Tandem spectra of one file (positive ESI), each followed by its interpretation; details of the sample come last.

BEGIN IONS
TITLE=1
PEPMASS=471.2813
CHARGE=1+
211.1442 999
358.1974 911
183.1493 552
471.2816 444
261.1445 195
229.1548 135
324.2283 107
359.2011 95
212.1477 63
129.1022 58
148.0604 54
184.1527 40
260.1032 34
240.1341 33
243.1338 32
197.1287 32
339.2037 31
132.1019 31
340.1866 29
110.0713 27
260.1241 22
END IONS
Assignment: Ion C22H39N4O7+, likely [M+H]+ of C22H38N4O7; structure open. Class: Polypeptides. Confidence 0.99. Retention 130 s.
Peak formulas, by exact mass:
- 129.1022 C6H13N2O+
- 148.0604 C5H10NO4+
- 183.1493 C10H19N2O+
- 211.1442 C11H19N2O2+
- 229.1548 C11H21N2O3+
- 261.1445 C11H21N2O5+
- 324.2283 C17H30N3O3+
- 358.1974 C16H28N3O6+
- 471.2816 C22H39N4O7+ (precursor)

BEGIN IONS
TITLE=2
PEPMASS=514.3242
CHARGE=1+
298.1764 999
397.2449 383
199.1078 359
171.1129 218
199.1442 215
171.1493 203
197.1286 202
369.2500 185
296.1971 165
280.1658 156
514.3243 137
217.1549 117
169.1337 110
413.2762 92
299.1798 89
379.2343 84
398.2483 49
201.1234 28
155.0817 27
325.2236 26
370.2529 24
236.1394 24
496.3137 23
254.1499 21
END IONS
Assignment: Ion C24H44N5O7+, likely [M+H]+ of C24H43N5O7; structure open. Class: Polypeptides. Confidence 1.00. Retention 142 s.
Structure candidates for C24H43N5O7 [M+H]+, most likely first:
- 0.11 CC(C)C(NC(=O)C(NC(=O)C(NC(=O)C1CCCN1C(=O)C(N)C(C)O)C(C)C)C(C)C)C(=O)O (in silico)
- 0.89 something else
Peak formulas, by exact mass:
- 169.1337 C9H17N2O+
- 171.1129 C8H15N2O2+
- 171.1493 C9H19N2O+
- 197.1286 C10H17N2O2+
- 199.1078 C9H15N2O3+
- 199.1442 C10H19N2O2+
- 217.1549 C10H21N2O3+
- 280.1658 C14H22N3O3+
- 296.1971 C15H26N3O3+
- 298.1764 C14H24N3O4+
- 369.2500 C18H33N4O4+
- 379.2343 C19H31N4O4+
- 397.2449 C19H33N4O5+
- 413.2762 C20H37N4O5+
- 514.3243 C24H44N5O7+ (precursor)

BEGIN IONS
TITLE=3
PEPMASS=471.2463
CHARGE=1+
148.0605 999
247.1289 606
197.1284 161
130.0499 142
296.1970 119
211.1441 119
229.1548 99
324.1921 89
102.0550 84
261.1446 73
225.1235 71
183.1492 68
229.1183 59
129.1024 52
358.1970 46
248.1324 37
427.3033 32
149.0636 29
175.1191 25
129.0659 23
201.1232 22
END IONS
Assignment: Ion C21H35N4O8+, likely [M+H]+ of C21H34N4O8; structure open. Class: Polypeptides. Confidence 0.97. Retention 144 s.
Peak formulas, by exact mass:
- 102.0550 C4H8NO2+
- 129.1024 C6H13N2O+
- 130.0499 C5H8NO3+
- 148.0605 C5H10NO4+
- 183.1492 C10H19N2O+
- 197.1284 C10H17N2O2+
- 211.1441 C11H19N2O2+
- 225.1235 C11H17N2O3+
- 229.1183 C10H17N2O4+
- 229.1548 C11H21N2O3+
- 247.1289 C10H19N2O5+
- 261.1446 C11H21N2O5+
- 296.1970 C15H26N3O3+
- 324.1921 C16H26N3O4+
- 358.1970 C16H28N3O6+

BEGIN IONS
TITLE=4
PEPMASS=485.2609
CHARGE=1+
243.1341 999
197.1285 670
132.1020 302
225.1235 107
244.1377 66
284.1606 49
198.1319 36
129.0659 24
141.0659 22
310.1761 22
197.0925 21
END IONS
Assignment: Ion formula C22H37N4O8+; adduct and structure open. Confidence 0.98. Retention 131 s.
Peak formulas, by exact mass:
- 132.1020 C6H14NO2+
- 197.1285 C10H17N2O2+
- 225.1235 C11H17N2O3+
- 243.1341 C11H19N2O4+
- 284.1606 C13H22N3O4+

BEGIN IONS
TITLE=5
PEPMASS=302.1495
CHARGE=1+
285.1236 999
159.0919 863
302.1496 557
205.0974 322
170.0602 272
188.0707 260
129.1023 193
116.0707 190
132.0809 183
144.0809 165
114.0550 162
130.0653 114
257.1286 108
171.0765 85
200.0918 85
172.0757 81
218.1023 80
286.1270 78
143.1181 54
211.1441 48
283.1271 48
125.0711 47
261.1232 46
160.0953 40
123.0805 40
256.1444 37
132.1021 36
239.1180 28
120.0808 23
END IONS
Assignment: Formula C16H19N3O3, ion [M+H]+. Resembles trp-pro (NC(Cc1c[nH]c2ccccc12)C(=O)N1CCCC1C(=O)O) but not peak for peak; possibly an isomer. Compound class: Carboxylic acids and derivatives. Retention 141 s.
Peak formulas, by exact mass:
- 132.0809 C9H10N+
- 144.0809 C10H10N+
- 159.0919 C10H11N2+
- 170.0602 C11H8NO+
- 257.1286 C15H17N2O2+ loss of CH3NO
- 285.1236 C16H17N2O3+ loss of NH3
- 302.1496 C16H20N3O3+ (precursor)

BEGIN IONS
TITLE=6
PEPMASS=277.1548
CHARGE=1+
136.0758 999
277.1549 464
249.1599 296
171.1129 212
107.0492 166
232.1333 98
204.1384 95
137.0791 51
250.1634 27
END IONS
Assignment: Level 3: C15H20N2O3 | [M+H]+ | Cyclo(Tyr-Leu) or isomer | CC(C)CC1NC(=O)C(Cc2ccc(O)cc2)NC1=O. Class: Organic acids and derivatives / Carboxylic acids and derivatives. Retention 133 s.
Peak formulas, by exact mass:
- 107.0492 C7H7O+
- 136.0758 C8H10NO+
- 171.1129 C8H15N2O2+
- 232.1333 C14H18NO2+ loss of CH3NO
- 249.1599 C14H21N2O2+ loss of CO
- 277.1549 C15H21N2O3+ (precursor)

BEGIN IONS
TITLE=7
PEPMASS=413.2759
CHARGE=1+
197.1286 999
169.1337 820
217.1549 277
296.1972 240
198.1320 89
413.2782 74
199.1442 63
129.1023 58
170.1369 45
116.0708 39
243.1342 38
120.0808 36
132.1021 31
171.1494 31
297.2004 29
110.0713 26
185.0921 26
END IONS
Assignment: Ion C20H37N4O5+, likely [M+H]+ of C20H36N4O5; structure open. Class: Polypeptides. Confidence 0.99. Retention 130 s.
Structure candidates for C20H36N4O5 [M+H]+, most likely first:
- 0.19 CC(C)C(NC(=O)C(NC(=O)C(NC(=O)C1CCCN1)C(C)C)C(C)C)C(=O)O (in silico)
- 0.81 something else
Peak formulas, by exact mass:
- 129.1023 C6H13N2O+
- 169.1337 C9H17N2O+
- 197.1286 C10H17N2O2+
- 199.1442 C10H19N2O2+
- 217.1549 C10H21N2O3+
- 296.1972 C15H26N3O3+
- 413.2782 C20H37N4O5+ (precursor)

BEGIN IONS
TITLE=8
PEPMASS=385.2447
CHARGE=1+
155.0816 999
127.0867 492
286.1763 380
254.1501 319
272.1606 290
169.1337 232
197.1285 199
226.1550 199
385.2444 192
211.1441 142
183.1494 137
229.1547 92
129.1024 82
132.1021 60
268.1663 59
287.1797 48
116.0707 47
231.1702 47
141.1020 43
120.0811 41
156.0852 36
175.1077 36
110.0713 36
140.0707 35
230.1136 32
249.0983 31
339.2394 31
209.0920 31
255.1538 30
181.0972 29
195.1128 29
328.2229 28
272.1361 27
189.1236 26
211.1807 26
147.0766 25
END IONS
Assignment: Ion C18H33N4O5+, likely [M+H]+ of C18H32N4O5; structure open. Class: Polypeptides. Confidence 0.72. Retention 139 s.
Peak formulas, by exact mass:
- 116.0707 C5H10NO2+
- 120.0811 C8H10N+
- 127.0867 C6H11N2O+
- 129.1024 C6H13N2O+
- 132.1021 C6H14NO2+
- 141.1020 C7H13N2O+
- 155.0816 C7H11N2O2+
- 169.1337 C9H17N2O+
- 183.1494 C10H19N2O+
- 197.1285 C10H17N2O2+
- 211.1441 C11H19N2O2+
- 226.1550 C11H20N3O2+
- 229.1547 C11H21N2O3+
- 231.1702 C11H23N2O3+
- 254.1501 C12H20N3O3+
- 268.1663 C13H22N3O3+
- 272.1606 C12H22N3O4+
- 286.1763 C13H24N3O4+ loss of C5H9NO
- 385.2444 C18H33N4O5+ (precursor)

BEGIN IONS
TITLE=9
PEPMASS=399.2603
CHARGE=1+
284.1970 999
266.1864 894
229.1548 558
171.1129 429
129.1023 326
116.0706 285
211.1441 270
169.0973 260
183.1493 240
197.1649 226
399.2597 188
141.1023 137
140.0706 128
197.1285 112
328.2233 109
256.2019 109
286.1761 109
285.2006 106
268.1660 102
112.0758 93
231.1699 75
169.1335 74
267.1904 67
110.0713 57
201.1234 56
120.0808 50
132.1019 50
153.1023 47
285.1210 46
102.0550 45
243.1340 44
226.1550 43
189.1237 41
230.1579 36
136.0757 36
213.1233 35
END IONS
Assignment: Ion C19H35N4O5+, likely [M+H]+ of C19H34N4O5; structure open. Confidence 0.98. Retention 134 s.
Peak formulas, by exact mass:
- 102.0550 C4H8NO2+
- 110.0713 C5H8N3+
- 112.0758 C6H10NO+
- 116.0706 C5H10NO2+
- 120.0808 C8H10N+
- 129.1023 C6H13N2O+
- 132.1019 C6H14NO2+
- 140.0706 C7H10NO2+
- 141.1023 C7H13N2O+
- 153.1023 C8H13N2O+
- 169.0973 C8H13N2O2+
- 169.1335 C9H17N2O+
- 171.1129 C8H15N2O2+
- 183.1493 C10H19N2O+
- 189.1237 C8H17N2O3+
- 197.1285 C10H17N2O2+
- 197.1649 C11H21N2O+
- 201.1234 C9H17N2O3+
- 211.1441 C11H19N2O2+
- 226.1550 C11H20N3O2+
- 229.1548 C11H21N2O3+
- 231.1699 C11H23N2O3+
- 243.1340 C11H19N2O4+
- 256.2019 C13H26N3O2+
- 266.1864 C14H24N3O2+
- 268.1660 C13H22N3O3+
- 284.1970 C14H26N3O3+
- 286.1761 C13H24N3O4+
- 328.2233 C16H30N3O4+ loss of C3H5NO
- 399.2597 C19H35N4O5+ (precursor)

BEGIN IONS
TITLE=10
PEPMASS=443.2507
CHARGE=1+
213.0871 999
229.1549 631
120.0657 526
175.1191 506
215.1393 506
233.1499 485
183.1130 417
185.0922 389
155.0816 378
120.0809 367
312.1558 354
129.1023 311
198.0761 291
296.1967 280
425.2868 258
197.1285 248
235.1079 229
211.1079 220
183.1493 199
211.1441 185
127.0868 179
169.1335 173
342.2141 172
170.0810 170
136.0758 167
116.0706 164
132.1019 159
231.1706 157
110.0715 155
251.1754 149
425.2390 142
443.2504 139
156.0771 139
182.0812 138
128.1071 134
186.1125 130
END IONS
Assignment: Ion C20H35N4O7+, likely [M+H]+ of C20H34N4O7; structure open. Confidence 0.92. Retention 142 s.
Peak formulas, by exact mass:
- 110.0715 C5H8N3+
- 116.0706 C5H10NO2+
- 120.0657 C4H10NO3+
- 120.0809 C8H10N+
- 127.0868 C6H11N2O+
- 128.1071 C7H14NO+
- 129.1023 C6H13N2O+
- 132.1019 C6H14NO2+
- 136.0758 C8H10NO+
- 155.0816 C7H11N2O2+
- 156.0771 C6H10N3O2+
- 169.1335 C9H17N2O+
- 170.0810 C8H12NO3+
- 175.1191 C6H15N4O2+
- 182.0812 C9H12NO3+
- 183.1130 C9H15N2O2+
- 183.1493 C10H19N2O+
- 185.0922 C8H13N2O3+
- 186.1125 C9H16NO3+
- 197.1285 C10H17N2O2+
- 198.0761 C9H12NO4+
- 211.1079 C10H15N2O3+
- 211.1441 C11H19N2O2+
- 213.0871 C9H13N2O4+
- 215.1393 C10H19N2O3+
- 229.1549 C11H21N2O3+
- 231.1706 C11H23N2O3+
- 233.1499 C10H21N2O4+
- 235.1079 C12H15N2O3+
- 251.1754 C14H23N2O2+
- 296.1967 C15H26N3O3+
- 312.1558 C14H22N3O5+
- 342.2141 C17H30N2O5+•
- 425.2390 C20H33N4O6+ loss of H2O
- 443.2504 C20H35N4O7+ (precursor)

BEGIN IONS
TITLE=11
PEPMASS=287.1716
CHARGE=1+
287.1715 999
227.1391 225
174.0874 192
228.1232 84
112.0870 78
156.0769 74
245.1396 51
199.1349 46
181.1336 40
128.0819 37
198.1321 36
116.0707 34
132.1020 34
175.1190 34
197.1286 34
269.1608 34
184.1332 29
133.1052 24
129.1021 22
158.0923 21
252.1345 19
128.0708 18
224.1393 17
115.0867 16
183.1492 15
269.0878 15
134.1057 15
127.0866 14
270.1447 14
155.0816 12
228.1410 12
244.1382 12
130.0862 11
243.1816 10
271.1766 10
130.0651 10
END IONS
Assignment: Ion C12H23N4O4+, likely [M+H]+ of C12H22N4O4; structure open. Class: Carboxylic acids and derivatives. Confidence 0.99. Retention 130 s.
Peak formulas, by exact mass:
- 112.0870 C5H10N3+
- 115.0867 C5H11N2O+
- 116.0707 C5H10NO2+
- 127.0866 C6H11N2O+
- 128.0708 C6H10NO2+
- 128.0819 C5H10N3O+
- 129.1021 C6H13N2O+
- 130.0651 C9H8N+
- 130.0862 C6H12NO2+
- 132.1020 C6H14NO2+
- 155.0816 C7H11N2O2+
- 156.0769 C6H10N3O2+
- 158.0923 C6H12N3O2+
- 174.0874 C6H12N3O3+
- 175.1190 C6H15N4O2+
- 181.1336 C10H17N2O+
- 183.1492 C10H19N2O+
- 184.1332 C10H18NO2+
- 197.1286 C10H17N2O2+ loss of C2H6N2O2
- 224.1393 C11H18N3O2+ loss of CH5NO2
- 227.1391 C11H19N2O3+ loss of CH4N2O
- 228.1232 C11H18NO4+ loss of CH5N3
- 243.1816 C11H23N4O2+ loss of CO2
- 252.1345 C12H18N3O3+ loss of H2O + NH3
- 269.1608 C12H21N4O3+ loss of H2O
- 270.1447 C12H20N3O4+ loss of NH3
- 287.1715 C12H23N4O4+ (precursor)

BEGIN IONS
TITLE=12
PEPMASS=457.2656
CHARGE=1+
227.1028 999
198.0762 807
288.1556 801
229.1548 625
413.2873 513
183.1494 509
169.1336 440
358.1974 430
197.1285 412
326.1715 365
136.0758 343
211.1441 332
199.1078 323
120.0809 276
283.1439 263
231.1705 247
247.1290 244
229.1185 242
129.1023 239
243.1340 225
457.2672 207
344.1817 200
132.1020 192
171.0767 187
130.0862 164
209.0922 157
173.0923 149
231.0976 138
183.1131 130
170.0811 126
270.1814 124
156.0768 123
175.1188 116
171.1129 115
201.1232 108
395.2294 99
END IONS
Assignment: Ion C21H37N4O7+, likely [M+H]+ of C21H36N4O7; structure open. Confidence 0.95. Retention 144 s.
Peak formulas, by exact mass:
- 120.0809 C8H10N+
- 129.1023 C6H13N2O+
- 130.0862 C6H12NO2+
- 132.1020 C6H14NO2+
- 136.0758 C8H10NO+
- 156.0768 C6H10N3O2+
- 169.1336 C9H17N2O+
- 170.0811 C8H12NO3+
- 171.0767 C7H11N2O3+
- 171.1129 C8H15N2O2+
- 173.0923 C7H13N2O3+
- 175.1188 C6H15N4O2+
- 183.1131 C9H15N2O2+
- 183.1494 C10H19N2O+
- 197.1285 C10H17N2O2+
- 198.0762 C9H12NO4+
- 199.1078 C9H15N2O3+
- 201.1232 C9H17N2O3+
- 209.0922 C10H13N2O3+
- 211.1441 C11H19N2O2+
- 227.1028 C10H15N2O4+
- 229.1185 C10H17N2O4+
- 229.1548 C11H21N2O3+
- 231.0976 C9H15N2O5+
- 231.1705 C11H23N2O3+
- 243.1340 C11H19N2O4+
- 247.1290 C10H19N2O5+
- 270.1814 C13H24N3O3+
- 288.1556 C12H22N3O5+
- 326.1715 C15H24N3O5+
- 344.1817 C15H26N3O6+
- 358.1974 C16H28N3O6+ loss of C5H9NO
- 395.2294 C19H31N4O5+ loss of C2H6O2
- 457.2672 C21H37N4O7+ (precursor)

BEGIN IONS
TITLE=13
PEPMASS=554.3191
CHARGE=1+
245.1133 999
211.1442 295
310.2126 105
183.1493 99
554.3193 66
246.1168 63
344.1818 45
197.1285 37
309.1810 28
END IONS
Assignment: Ion C26H44N5O8+, likely [M+H]+ of C26H43N5O8; structure open. Confidence 0.97. Retention 144 s.
Structure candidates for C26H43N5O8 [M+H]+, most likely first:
- 0.09 CC(C)CC(N)C(=O)N1CCCC1C(=O)NC(C(=O)N1CCCC1C(=O)NC(CCC(=O)O)C(=O)O)C(C)C (in silico)
- 0.03 CCC(C)C(N)C(=O)N1CCCC1C(=O)NC(C(=O)N1CCCC1C(=O)NC(CCC(=O)O)C(=O)O)C(C)C (in silico)
- 0.88 something else
Peak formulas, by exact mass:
- 183.1493 C10H19N2O+
- 211.1442 C11H19N2O2+
- 245.1133 C10H17N2O5+
- 310.2126 C16H28N3O3+
- 344.1818 C15H26N3O6+
- 554.3193 C26H44N5O8+ (precursor)

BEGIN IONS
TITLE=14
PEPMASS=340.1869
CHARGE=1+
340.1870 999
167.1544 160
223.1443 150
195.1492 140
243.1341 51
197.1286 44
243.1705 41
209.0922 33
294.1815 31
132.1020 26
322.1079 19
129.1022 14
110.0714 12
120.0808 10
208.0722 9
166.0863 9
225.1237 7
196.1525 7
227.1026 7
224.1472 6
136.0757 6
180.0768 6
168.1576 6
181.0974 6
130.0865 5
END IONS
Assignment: Tentative composition C16H26N3O5+. Confidence 0.89. Retention 130 s.
Structure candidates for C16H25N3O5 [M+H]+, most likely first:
- 0.30 CC(C)CC1NC(=O)C2CC(NC(=O)CCC(=O)O)CCN2C1=O
- 0.70 something else
Peak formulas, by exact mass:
- 110.0714 C5H8N3+
- 120.0808 C8H10N+
- 129.1022 C6H13N2O+
- 132.1020 C6H14NO2+
- 166.0863 C9H12NO2+
- 167.1544 C10H19N2+
- 195.1492 C11H19N2O+
- 197.1286 C10H17N2O2+
- 208.0722 C9H10N3O3+
- 209.0922 C10H13N2O3+
- 223.1443 C12H19N2O2+
- 225.1237 C11H17N2O3+
- 227.1026 C10H15N2O4+
- 243.1341 C11H19N2O4+ loss of C5H7NO
- 243.1705 C12H23N2O3+ loss of C4H3NO2
- 294.1815 C15H24N3O3+ loss of CH2O2
- 340.1870 C16H26N3O5+ (precursor)

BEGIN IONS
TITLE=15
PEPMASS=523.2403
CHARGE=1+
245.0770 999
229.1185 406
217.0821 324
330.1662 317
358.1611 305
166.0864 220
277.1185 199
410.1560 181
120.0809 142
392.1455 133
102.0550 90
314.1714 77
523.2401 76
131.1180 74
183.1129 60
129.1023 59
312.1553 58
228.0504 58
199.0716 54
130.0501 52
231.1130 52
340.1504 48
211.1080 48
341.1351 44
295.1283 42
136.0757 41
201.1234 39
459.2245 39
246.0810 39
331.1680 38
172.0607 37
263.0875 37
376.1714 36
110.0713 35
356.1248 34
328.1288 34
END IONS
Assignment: Ion C24H35N4O9+, likely [M+H]+ of C24H34N4O9; structure open. Confidence 1.00. Retention 143 s.
Peak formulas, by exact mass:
- 102.0550 C4H8NO2+
- 120.0809 C8H10N+
- 129.1023 C6H13N2O+
- 130.0501 C5H8NO3+
- 131.1180 C6H15N2O+
- 136.0757 C8H10NO+
- 166.0864 C9H12NO2+
- 183.1129 C9H15N2O2+
- 199.0716 C8H11N2O4+
- 211.1080 C10H15N2O3+
- 217.0821 C8H13N2O5+
- 228.0504 C9H10NO6+
- 229.1185 C10H17N2O4+
- 231.1130 C13H15N2O2+
- 245.0770 C9H13N2O6+
- 277.1185 C14H17N2O4+
- 295.1283 C14H19N2O5+
- 312.1553 C14H22N3O5+
- 314.1714 C14H24N3O5+
- 330.1662 C14H24N3O6+
- 340.1504 C15H22N3O6+
- 341.1351 C15H21N2O7+
- 358.1611 C15H24N3O7+
- 392.1455 C18H22N3O7+
- 410.1560 C18H24N3O8+
- 523.2401 C24H35N4O9+ (precursor)

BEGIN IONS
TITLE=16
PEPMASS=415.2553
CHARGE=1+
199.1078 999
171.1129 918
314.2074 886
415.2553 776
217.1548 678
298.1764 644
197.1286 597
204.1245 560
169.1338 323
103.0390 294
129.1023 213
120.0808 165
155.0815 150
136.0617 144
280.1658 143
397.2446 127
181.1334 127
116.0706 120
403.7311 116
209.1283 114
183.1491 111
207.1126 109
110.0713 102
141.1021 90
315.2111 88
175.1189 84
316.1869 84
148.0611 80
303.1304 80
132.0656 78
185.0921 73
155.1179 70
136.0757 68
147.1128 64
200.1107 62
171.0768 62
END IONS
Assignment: Ion C19H35N4O6+, likely [M+H]+ of C19H34N4O6; structure open. Confidence 0.97. Retention 140 s.
Peak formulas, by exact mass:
- 103.0390 C4H7O3+
- 110.0713 C5H8N3+
- 116.0706 C5H10NO2+
- 120.0808 C8H10N+
- 129.1023 C6H13N2O+
- 132.0656 C5H10NO3+
- 136.0757 C8H10NO+
- 141.1021 C7H13N2O+
- 147.1128 C6H15N2O2+
- 148.0611 C5H10NO4+
- 155.0815 C7H11N2O2+
- 155.1179 C8H15N2O+
- 169.1338 C9H17N2O+
- 171.0768 C7H11N2O3+
- 171.1129 C8H15N2O2+
- 175.1189 C6H15N4O2+
- 181.1334 C10H17N2O+
- 183.1491 C10H19N2O+
- 185.0921 C8H13N2O3+
- 197.1286 C10H17N2O2+
- 199.1078 C9H15N2O3+
- 207.1126 C11H15N2O2+
- 209.1283 C11H17N2O2+
- 217.1548 C10H21N2O3+
- 280.1658 C14H22N3O3+
- 298.1764 C14H24N3O4+
- 303.1304 C11H19N4O6+
- 314.2074 C15H28N3O4+
- 316.1869 C14H26N3O5+ loss of C5H9NO
- 397.2446 C19H33N4O5+ loss of H2O
- 415.2553 C19H35N4O6+ (precursor)

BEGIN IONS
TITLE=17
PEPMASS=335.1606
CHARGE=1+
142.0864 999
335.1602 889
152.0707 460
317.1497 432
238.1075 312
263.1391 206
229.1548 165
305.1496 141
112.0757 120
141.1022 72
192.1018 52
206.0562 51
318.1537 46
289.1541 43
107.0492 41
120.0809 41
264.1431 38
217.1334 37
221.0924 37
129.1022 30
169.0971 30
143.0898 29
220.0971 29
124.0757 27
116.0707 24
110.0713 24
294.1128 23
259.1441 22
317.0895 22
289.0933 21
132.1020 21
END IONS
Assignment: Ion C17H23N2O5+, likely [M+H]+ of C17H22N2O5; structure open. Class: Carboxylic acids and derivatives. Confidence 0.98. Retention 129 s.
Peak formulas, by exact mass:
- 107.0492 C7H7O+
- 112.0757 C6H10NO+
- 120.0809 C8H10N+
- 141.1022 C7H13N2O+
- 142.0864 C7H12NO2+
- 152.0707 C8H10NO2+
- 192.1018 C11H14NO2+
- 238.1075 C12H16NO4+ loss of C5H7NO
- 263.1391 C14H19N2O3+ loss of C3H4O2
- 289.1541 C16H21N2O3+ loss of CH2O2
- 305.1496 C16H21N2O4+ loss of CH2O
- 317.1497 C17H21N2O4+ loss of H2O
- 335.1602 C17H23N2O5+ (precursor)

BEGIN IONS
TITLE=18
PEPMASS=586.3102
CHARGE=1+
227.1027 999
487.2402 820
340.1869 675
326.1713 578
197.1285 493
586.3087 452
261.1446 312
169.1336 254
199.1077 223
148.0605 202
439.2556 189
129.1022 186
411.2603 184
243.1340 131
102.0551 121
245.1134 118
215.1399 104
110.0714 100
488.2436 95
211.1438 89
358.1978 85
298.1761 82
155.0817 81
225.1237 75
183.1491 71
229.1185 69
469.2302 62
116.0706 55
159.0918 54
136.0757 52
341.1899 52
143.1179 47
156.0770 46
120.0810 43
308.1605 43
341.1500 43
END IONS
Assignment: Ion C26H44N5O10+, likely [M+H]+ of C26H43N5O10; structure open. Class: Polypeptides. Confidence 0.98. Retention 137 s.
Peak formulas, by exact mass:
- 102.0551 C4H8NO2+
- 110.0714 C5H8N3+
- 116.0706 C5H10NO2+
- 120.0810 C8H10N+
- 129.1022 C6H13N2O+
- 136.0757 C8H10NO+
- 143.1179 C7H15N2O+
- 148.0605 C5H10NO4+
- 155.0817 C7H11N2O2+
- 156.0770 C6H10N3O2+
- 159.0918 C10H11N2+
- 169.1336 C9H17N2O+
- 183.1491 C10H19N2O+
- 197.1285 C10H17N2O2+
- 199.1077 C9H15N2O3+
- 211.1438 C11H19N2O2+
- 215.1399 C10H19N2O3+
- 225.1237 C11H17N2O3+
- 227.1027 C10H15N2O4+
- 229.1185 C10H17N2O4+
- 243.1340 C11H19N2O4+
- 245.1134 C10H17N2O5+
- 261.1446 C11H21N2O5+
- 298.1761 C14H24N3O4+
- 308.1605 C15H22N3O4+
- 326.1713 C15H24N3O5+
- 340.1869 C16H26N3O5+
- 358.1978 C16H28N3O6+
- 469.2302 C21H33N4O8+
- 487.2402 C21H35N4O9+ loss of C5H9NO
- 586.3087 C26H44N5O10+ (precursor)

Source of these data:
Species: Pseudomonas sp. GM67
Instrument: Q Exactive
Strain: Pseudomonas sp. GM67
Material: culture supernatant
Method: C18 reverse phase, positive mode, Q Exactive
Medium: R2A
Extract: methanol-water (1:1)
Title: Populus trees 153 microbial isolates
Tags: Populus tree, Plant-microbiome
